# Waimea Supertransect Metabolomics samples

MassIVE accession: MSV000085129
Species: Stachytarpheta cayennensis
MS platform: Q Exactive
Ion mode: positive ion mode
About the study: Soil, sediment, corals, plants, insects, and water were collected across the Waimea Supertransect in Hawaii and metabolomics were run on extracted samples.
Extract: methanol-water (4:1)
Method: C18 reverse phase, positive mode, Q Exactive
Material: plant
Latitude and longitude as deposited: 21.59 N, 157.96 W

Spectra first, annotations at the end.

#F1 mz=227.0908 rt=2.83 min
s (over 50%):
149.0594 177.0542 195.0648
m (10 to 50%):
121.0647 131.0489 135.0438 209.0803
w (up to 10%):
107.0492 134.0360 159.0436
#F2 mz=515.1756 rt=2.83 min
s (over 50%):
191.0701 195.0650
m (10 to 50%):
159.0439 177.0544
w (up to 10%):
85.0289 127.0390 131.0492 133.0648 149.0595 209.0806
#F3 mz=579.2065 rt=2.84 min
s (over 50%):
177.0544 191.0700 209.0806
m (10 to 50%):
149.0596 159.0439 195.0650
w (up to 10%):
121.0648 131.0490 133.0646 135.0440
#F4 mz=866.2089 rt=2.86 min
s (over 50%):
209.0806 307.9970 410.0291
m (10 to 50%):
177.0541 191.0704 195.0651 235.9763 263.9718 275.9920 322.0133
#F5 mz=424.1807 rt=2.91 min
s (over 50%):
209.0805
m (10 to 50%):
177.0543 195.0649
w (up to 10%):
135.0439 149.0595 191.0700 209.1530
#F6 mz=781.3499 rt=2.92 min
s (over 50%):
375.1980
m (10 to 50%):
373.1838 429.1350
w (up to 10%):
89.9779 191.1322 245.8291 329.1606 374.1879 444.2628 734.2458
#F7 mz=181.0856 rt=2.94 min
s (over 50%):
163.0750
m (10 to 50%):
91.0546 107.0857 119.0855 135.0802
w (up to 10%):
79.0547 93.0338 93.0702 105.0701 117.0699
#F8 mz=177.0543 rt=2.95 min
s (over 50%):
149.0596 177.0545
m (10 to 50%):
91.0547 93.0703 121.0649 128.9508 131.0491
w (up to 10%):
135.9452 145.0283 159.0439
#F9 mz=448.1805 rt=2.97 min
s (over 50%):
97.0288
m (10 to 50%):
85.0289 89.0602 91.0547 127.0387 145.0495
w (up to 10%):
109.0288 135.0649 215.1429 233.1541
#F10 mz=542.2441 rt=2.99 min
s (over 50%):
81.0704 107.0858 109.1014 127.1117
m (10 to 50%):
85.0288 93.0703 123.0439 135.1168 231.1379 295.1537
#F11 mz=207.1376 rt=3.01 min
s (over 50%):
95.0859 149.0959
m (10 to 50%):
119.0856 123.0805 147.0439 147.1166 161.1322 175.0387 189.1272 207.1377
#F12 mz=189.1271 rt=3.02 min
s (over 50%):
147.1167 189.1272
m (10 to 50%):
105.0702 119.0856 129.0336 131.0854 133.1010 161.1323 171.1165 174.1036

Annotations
F1 (227.0908): Ion C11H15O5+, likely [M+H]+ of C11H14O5; structure open. Likely class: Prenol lipids.
Candidates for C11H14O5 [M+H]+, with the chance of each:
- Genipin, COC(=O)C1=COC(O)C2C(CO)=CCC12 (0.30)
- COC1OC=C(C(=O)O)C2CC=C(CO)C12 (0.06)
- COC(=O)C1=COC(O)C2C(C)C(=O)CC12 (in silico) (0.05)
- COC(=O)C1=COC2(O)OCC3CCC1C32 (0.05)
- COC(=O)C1=COC2OCC3C(O)CC1C23 (0.05)
- none of these (0.49)
Annotated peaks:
- 107.0492: C7H7O+
- 121.0647: C8H9O+
- 131.0489: C9H7O+ loss of C2H8O4
- 135.0438: C8H7O2+ loss of C3H8O3
- 149.0594: C9H9O2+ loss of C2H6O3
- 159.0436: C10H7O2+ loss of CH8O3
- 177.0542: C10H9O3+ loss of CH6O2
- 195.0648: C10H11O4+ loss of CH4O
- 209.0803: C11H13O4+ loss of H2O
F2 (515.1756): Composition C23H31O13+; not identified further.
Annotated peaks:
- 85.0289: C4H5O2+
- 127.0390: C6H7O3+
- 133.0648: C9H9O+
- 149.0595: C9H9O2+
- 159.0439: C10H7O2+
- 177.0544: C10H9O3+
- 191.0701: C11H11O3+
- 195.0650: C10H11O4+
- 209.0806: C11H13O4+
F3 (579.2065): Composition C28H35O13+; not identified further. Likely class: Prenol lipids.
Annotated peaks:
- 149.0596: C9H9O2+
- 159.0439: C10H7O2+
- 177.0544: C10H9O3+
- 191.0700: C11H11O3+
- 195.0650: C10H11O4+
- 209.0806: C11H13O4+
F4 (866.2089): No annotation.
F5 (424.1807): Ion C17H30NO11+, likely [M+NH4]+ of C17H26O11; structure open. Likely class: Prenol lipids.
Candidates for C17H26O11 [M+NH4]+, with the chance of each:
- Ipolamiide, COC(=O)C1=COC(OC2OC(CO)C(O)C(O)C2O)C2C(C)(O)CCC12O (0.29)
- 5,9-epi-penstemoside, COC(=O)C1=COC(OC2OC(CO)C(O)C(O)C2O)C2C(C)CC(O)C12O (0.06)
- Shanzhiside methyl ester, COC(=O)C1=COC(OC2OC(CO)C(O)C(O)C2O)C2C1C(O)CC2(C)O (0.06)
- none of these (0.59)
Annotated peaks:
- 149.0595: C9H9O2+
- 177.0543: C10H9O3+
- 195.0649: C10H11O4+
- 209.0805: C11H13O4+
- 209.1530: C13H21O2+
F6 (781.3499): No annotation.
F7 (181.0856): Ion C10H13O3+, likely [M+H]+ of C10H12O3; structure open.
Annotated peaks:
- 79.0547: C6H7+
- 91.0546: C7H7+ loss of C3H6O3
- 105.0701: C8H9+ loss of C2H4O3
- 107.0857: C8H11+ loss of C2H2O3
- 117.0699: C9H9+ loss of CH2O2 + H2O
- 119.0855: C9H11+ loss of CH2O3
- 135.0802: C9H11O+ loss of CH2O2
- 163.0750: C10H11O2+ loss of H2O
F8 (177.0543): Composition C10H9O3+; not identified further. Likely class: Benzofurans.
Annotated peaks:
- 91.0547: C7H7+ loss of C3H2O3
- 93.0703: C7H9+ loss of C3O3
- 121.0649: C8H9O+ loss of C2O2
- 131.0491: C9H7O+ loss of CH2O2
- 145.0283: C9H5O2+ loss of CH4O
- 149.0596: C9H9O2+ loss of CO
- 159.0439: C10H7O2+ loss of H2O
- 177.0545: C10H9O3+ precursor
F9 (448.1805): Ion C19H30NO11+, likely [M+NH4]+ of C19H26O11; structure open.
Annotated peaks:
- 85.0289: C4H5O2+
- 89.0602: C4H9O2+
- 91.0547: C7H7+
- 97.0288: C5H5O2+
- 109.0288: C6H5O2+
- 127.0387: C6H7O3+
- 135.0649: C5H11O4+
- 145.0495: C6H9O4+
- 215.1429: C15H19O+
- 233.1541: C15H21O2+
F10 (542.2441): Ion C22H40NO14+, likely [M+NH4]+ of C22H36O14; structure open.
Annotated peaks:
- 81.0704: C6H9+
- 85.0288: C4H5O2+
- 93.0703: C7H9+
- 107.0858: C8H11+
- 109.1014: C8H13+
- 123.0439: C7H7O2+
- 127.1117: C8H15O+
- 135.1168: C10H15+
- 231.1379: C15H19O2+
- 295.1537: C16H23O5+
F11 (207.1376): Composition C13H19O2+; not identified further.
Annotated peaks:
- 95.0859: C7H11+
- 119.0856: C9H11+ loss of C4H8O2
- 123.0805: C8H11O+ loss of C5H8O
- 147.1166: C11H15+ loss of C2H4O2
- 149.0959: C10H13O+ loss of C3H6O
- 161.1322: C12H17+ loss of CH2O2
- 189.1272: C13H17O+ loss of H2O
- 207.1377: C13H19O2+ precursor
F12 (189.1271): Composition C13H17O+; not identified further. Co-elutes with F11, which gives this ion as a fragment: possibly formed in the source.
Annotated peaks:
- 105.0702: C8H9+ loss of C5H8O
- 119.0856: C9H11+ loss of C4H6O
- 131.0854: C10H11+ loss of C3H6O
- 133.1010: C10H13+ loss of C3H4O
- 147.1167: C11H15+ loss of C2H2O
- 161.1323: C12H17+ loss of CO
- 171.1165: C13H15+ loss of H2O
- 174.1036: C12H14O+•
- 189.1272: C13H17O+ precursor
